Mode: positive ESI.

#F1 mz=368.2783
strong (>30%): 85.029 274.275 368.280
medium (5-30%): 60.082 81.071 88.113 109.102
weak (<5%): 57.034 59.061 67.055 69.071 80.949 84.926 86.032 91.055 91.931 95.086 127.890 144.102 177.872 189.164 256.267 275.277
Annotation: Composition C21H38NO4+; not identified further. Likely class: Fatty Acyls. (p = 0.99). RT = 2.3 min.
Peak assignments: 368.280 C21H38NO4+ precursor; 109.102 C8H13+; 88.113 C5H14N+; 85.029 C4H5O2+; 81.071 C6H9+; 60.082 C3H10N+

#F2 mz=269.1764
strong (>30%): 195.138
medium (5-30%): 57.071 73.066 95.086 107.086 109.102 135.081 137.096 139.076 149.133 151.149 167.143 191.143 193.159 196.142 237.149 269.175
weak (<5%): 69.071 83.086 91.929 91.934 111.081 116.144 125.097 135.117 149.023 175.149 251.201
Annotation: Composition C15H25O4+; not identified further. (p = 0.99). RT = 2.3 min.
Peak assignments: 269.175 C15H25O4+ precursor; 237.149 C14H21O3+ (loss of CH4O); 195.138 C12H19O2+ (loss of C3H6O2); 193.159 C13H21O+ (loss of C2H4O3); 191.143 C13H19O+ (loss of C2H6O3); 175.149 C13H19+ (loss of C2H6O4); 167.143 C11H19O+ (loss of C4H6O3); 151.149 C11H19+ (loss of C4H6O4); 149.133 C11H17+ (loss of C4H8O4); 139.076 C8H11O2+ (loss of C7H14O2); 137.096 C9H13O+ (loss of C6H12O3); 135.081 C9H11O+ (loss of C6H14O3); 125.097 C8H13O+ (loss of C7H12O3); 109.102 C8H13+ (loss of C7H12O4); 107.086 C8H11+ (loss of C7H14O4); 95.086 C7H11+ (loss of C8H14O4); 73.066 C4H9O+ (loss of C11H16O3); 57.071 C4H9+

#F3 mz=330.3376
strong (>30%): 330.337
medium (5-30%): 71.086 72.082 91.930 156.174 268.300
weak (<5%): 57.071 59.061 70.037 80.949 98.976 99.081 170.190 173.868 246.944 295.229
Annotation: Composition C20H44NO2+; not identified further. (p = 0.96). RT = 2.5 min.
Peak assignments: 330.337 C20H44NO2+ precursor; 268.300 C18H38N+ (loss of C2H6O2); 170.190 C11H24N+ (loss of C9H20O2); 156.174 C10H22N+ (loss of C10H22O2); 99.081 C6H11O+; 72.082 C4H10N+; 71.086 C5H11+; 57.071 C4H9+

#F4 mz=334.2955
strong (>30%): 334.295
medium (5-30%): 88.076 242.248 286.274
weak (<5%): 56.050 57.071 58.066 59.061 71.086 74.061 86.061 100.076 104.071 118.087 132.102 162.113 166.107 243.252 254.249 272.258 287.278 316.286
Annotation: C18H40NO4+; most likely C18H39NO4 as [M+H]+. No structure assigned. Likely class: Organonitrogen compounds. (p = 0.94). RT = 2.5 min.
Peak assignments: 334.295 C18H40NO4+ precursor; 316.286 C18H38NO3+ (loss of H2O); 286.274 C17H36NO2+ (loss of CH4O2); 254.249 C16H32NO+ (loss of C2H8O3); 242.248 C15H32NO+ (loss of C3H8O3); 166.107 C6H16NO4+ (loss of C12H24); 162.113 C7H16NO3+ (loss of C11H24O); 132.102 C6H14NO2+; 104.071 C4H10NO2+; 88.076 C4H10NO+; 86.061 C4H8NO+; 74.061 C3H8NO+; 71.086 C5H11+; 58.066 C3H8N+; 57.071 C4H9+; 56.050 C3H6N+
Structure candidates for C18H39NO4 [M+H]+, most likely first: CCCCCCCCCCCC[N+]([O-])(CCO)CCOCCO (in silico) 0.12; 3-[2,3-dihydroxypropyl(dodecyl)amino]propane-1,2-diol, CCCCCCCCCCCCN(CC(O)CO)CC(O)CO 0.11; something else 0.77

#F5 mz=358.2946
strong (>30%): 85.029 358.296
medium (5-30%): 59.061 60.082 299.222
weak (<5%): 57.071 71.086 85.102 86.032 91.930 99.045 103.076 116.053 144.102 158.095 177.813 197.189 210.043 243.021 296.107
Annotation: Level 3: CAR 13:0 | C20H39NO4 | [M+H]+. RT = 2.5 min.
Peak assignments: 358.296 C20H40NO4+ precursor; 299.222 C17H31O4+ (loss of C3H9N); 85.029 C4H5O2+; 60.082 C3H10N+

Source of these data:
Organism or sample type: Homo sapiens
Mass spectrometer: Q-Exactive
Study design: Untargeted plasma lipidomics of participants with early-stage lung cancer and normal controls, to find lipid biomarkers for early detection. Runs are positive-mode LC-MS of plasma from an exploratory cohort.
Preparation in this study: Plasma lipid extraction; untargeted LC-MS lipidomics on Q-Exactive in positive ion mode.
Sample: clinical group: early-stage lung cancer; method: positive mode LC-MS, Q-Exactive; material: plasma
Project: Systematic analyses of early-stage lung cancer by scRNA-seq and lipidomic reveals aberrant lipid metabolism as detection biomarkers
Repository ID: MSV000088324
